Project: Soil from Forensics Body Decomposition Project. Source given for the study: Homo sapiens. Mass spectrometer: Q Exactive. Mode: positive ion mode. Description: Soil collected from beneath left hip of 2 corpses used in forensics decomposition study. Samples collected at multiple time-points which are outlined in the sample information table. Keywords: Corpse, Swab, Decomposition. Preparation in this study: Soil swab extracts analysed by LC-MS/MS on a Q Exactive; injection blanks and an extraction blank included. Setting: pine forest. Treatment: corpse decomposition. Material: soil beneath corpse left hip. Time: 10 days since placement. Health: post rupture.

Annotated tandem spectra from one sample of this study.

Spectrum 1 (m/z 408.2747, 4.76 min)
81.070, 10 "C6H9+"
84.045, 33 "C4H6NO+"
93.070, 9 "C7H9+"
95.086, 12 "C7H11+"
102.055, 27 "C4H8NO2+"
107.086, 10 "C8H11+"
109.101, 8 "C8H13+"
121.101, 11
130.050, 66 "C5H8NO3+"
135.117, 9
148.060, 100 "C5H10NO4+"
243.210, 9 "C18H27+"
261.221, 17 "C18H29O+"
408.272, 8 "C23H38NO5+ (precursor)"
Interpretation: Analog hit: FA 20:3 amide of glutamic acid | [M+H]+ | delta -28.0313 | -C2H4. So [M+H]+ of C23H37NO5. Most simply C2H4 fewer (chain two carbons shorter), position undetermined.

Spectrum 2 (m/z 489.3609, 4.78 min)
107.086, 21 "C8H11+"
119.086, 25 "C9H11+"
131.086, 16 "C10H11+"
133.101, 20
147.117, 45
159.117, 16
187.148, 43 "C14H19+"
189.164, 51 "C14H21+"
201.164, 100 "C15H21+"
202.167, 19
205.159, 76 "C14H21O+"
407.331, 33 "C29H43O+ loss of CH6O4"
425.341, 20 "C29H45O2+ loss of CH2O2 + H2O"
453.337, 21 "C30H45O3+ loss of 2 H2O"
Interpretation: [M+H]+ of C30H48O5: euscaphic acid, CC1CCC2(C(=O)O)CCC3(C)C(=CCC4C5(C)CC(O)C(O)C(C)(C)C5CCC43C)C2C1(C)O, or an isomer much like it. Confidence 0.93.
Chance of each structure for C30H48O5 [M+H]+: 0.50 euscaphic acid, CC1CCC2(C(=O)O)CCC3(C)C(=CCC4C5(C)CC(O)C(O)C(C)(C)C5CCC43C)C2C1(C)O | 0.07 arjunic acid, CC1(C)CCC2(C(=O)O)CCC3(C)C(=CCC4C5(C)CC(O)C(O)C(C)(C)C5CCC43C)C2C1O | 0.04 CC(C(=O)O)C1(O)CCC2C3=CCC4C5(C)CC(O)C(O)C(C)(C)C5CCC4(C)C3(C)CCC21C | 0.04 CC1(C)CCC2(C(=O)O)CCC3(C)C(=CCC4C5(C)CC(O)C(O)C(C)(C)C5CCC43C)C2(O)C1 | 0.35 not listed

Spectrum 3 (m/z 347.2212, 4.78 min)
81.070, 14 "C6H9+"
95.086, 15 "C7H11+"
107.086, 13 "C8H11+"
149.096, 13 "C10H13O+"
165.091, 100 "C10H13O2+"
166.094, 13
177.091, 15 "C11H13O2+"
177.127, 12 "C12H17O+"
203.106, 58 "C13H15O2+"
205.122, 15 "C13H17O2+"
217.122, 14 "C14H17O2+"
311.200, 17 "C21H27O2+ loss of 2 H2O"
329.211, 31 "C21H29O3+ loss of H2O"
347.221, 21 "C21H31O4+ (precursor)"
Interpretation: Ion C21H31O4+, likely [M+H]+ of C21H30O4; structure open. Confidence 0.96.
Chance of each structure for C21H30O4 [M+H]+: 0.13 Cc1c(C)c2c(c(C)c1O)C=CC(C)(CCCC(C)CCC(=O)O)O2 (in silico) | 0.87 not listed

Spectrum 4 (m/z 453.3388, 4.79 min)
95.086, 30 "C7H11+"
107.086, 31 "C8H11+"
119.086, 31 "C9H11+"
121.101, 26
133.101, 26
145.101, 28
147.117, 27
159.117, 25
177.164, 27 "C13H21+"
187.148, 34 "C14H19+"
189.164, 48 "C14H21+"
201.164, 77 "C15H21+"
205.158, 100 "C14H21O+"
407.331, 32 "C29H43O+ loss of CH2O2"
Interpretation: Composition C30H45O3+; not identified further. Class: Prenol lipids. Confidence 1.00.

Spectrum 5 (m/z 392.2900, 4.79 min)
81.070, 5 "C6H9+"
93.070, 4
95.061, 6 "C5H7N2+"
95.086, 7 "C7H11+"
107.086, 4
109.101, 5 "C8H13+"
110.072, 100 "C5H8N3+"
111.075, 5
149.023, 26 "C8H5O3+"
150.026, 5
156.077, 77 "C6H10N3O2+"
157.081, 5
346.285, 5 "C21H36N3O+ loss of CH2O2"
392.289, 32 "C22H38N3O3+ (precursor)"
Interpretation: Ion formula probably C22H38N3O3+. Confidence 0.77.

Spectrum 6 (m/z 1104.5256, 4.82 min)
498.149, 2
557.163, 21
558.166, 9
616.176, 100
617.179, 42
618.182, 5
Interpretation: No confident match or formula.

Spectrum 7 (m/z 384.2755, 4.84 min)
81.070, 44 "C6H9+"
84.081, 35 "C5H10N+"
90.055, 52 "C3H8NO2+"
93.070, 32 "C7H9+"
95.086, 45 "C7H11+"
107.086, 35 "C8H11+"
109.101, 32 "C8H13+"
119.086, 30 "C9H11+"
121.101, 55
135.117, 37
228.196, 37 "C13H26NO2+"
277.216, 44 "C18H29O2+"
366.263, 100 "C21H36NO4+ loss of H2O"
367.272, 37 "C21H37NO4+•"
Interpretation: Ion C21H38NO5+, likely [M+H]+ of C21H37NO5; structure open. Confidence 0.85.

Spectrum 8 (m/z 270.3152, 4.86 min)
85.102, 1 "C6H13+"
102.128, 2 "C6H16N+"
158.190, 1 "C10H24N+"
186.221, 15 "C12H28N+ loss of C6H12"
187.225, 2
226.252, 2 "C15H32N+ loss of C3H8"
270.315, 100 "C18H40N+ (precursor)"
Interpretation: Composition C18H40N+; not identified further. Class: Organonitrogen compounds. Confidence 1.00.

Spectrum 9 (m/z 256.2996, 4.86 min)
86.061, 1
87.044, 2
95.086, 1
114.055, 1
140.070, 1
144.175, 13 "C9H22N+"
145.178, 1
186.221, 1 "C12H28N+ loss of C5H10"
225.073, 1
238.180, 2
239.085, 1
240.096, 6
241.100, 1
256.299, 100 "C17H38N+ (precursor)"
Interpretation: Composition C17H38N+; not identified further. Class: Organonitrogen compounds. Confidence 0.98.

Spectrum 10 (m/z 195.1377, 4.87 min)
79.055, 39 "C6H7+"
81.070, 100 "C6H9+"
83.050, 22 "C5H7O+"
91.055, 27 "C7H7+"
93.070, 79 "C7H9+"
95.050, 61 "C6H7O+"
95.086, 45 "C7H11+"
107.086, 35 "C8H11+ loss of C4H8O2"
133.101, 30
135.117, 44
149.132, 36 "C11H17+ loss of CH2O2"
159.117, 34
167.070, 84
195.137, 46 "C12H19O2+ (precursor)"
Interpretation: Composition C12H19O2+; not identified further. Confidence 1.00.

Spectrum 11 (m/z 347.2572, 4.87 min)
81.070, 79 "C6H9+"
93.070, 60 "C7H9+"
95.086, 81 "C7H11+"
107.086, 86 "C8H11+"
109.101, 67 "C8H13+"
119.086, 57 "C9H11+"
121.101, 78
133.101, 56
135.117, 66
149.132, 100 "C11H17+"
183.102, 51
203.179, 68
329.246, 58 "C22H33O2+ loss of H2O"
347.256, 61 "C22H35O3+ (precursor)"
Interpretation: Level 3: related to FA 18:4, with +C4H6O (+70.0419 Da). That gives C22H34O3 ([M+H]+). The scaffold is a hypothesis.

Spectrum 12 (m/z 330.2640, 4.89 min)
81.070, 100 "C6H9+"
83.086, 41 "C6H11+"
93.070, 74 "C7H9+"
95.086, 72 "C7H11+"
107.086, 48 "C8H11+"
109.101, 56 "C8H13+"
121.101, 47
133.101, 43
135.117, 46
139.112, 65 "C9H15O+"
149.132, 43 "C11H17+"
195.138, 48
277.216, 93 "C18H29O2+ loss of 2 H2O + NH3"
295.226, 39 "C18H31O3+ loss of H2O + NH3"
Interpretation: Ion C18H36NO4+, likely [M+NH4]+ of C18H32O4; structure open. Confidence 0.96.
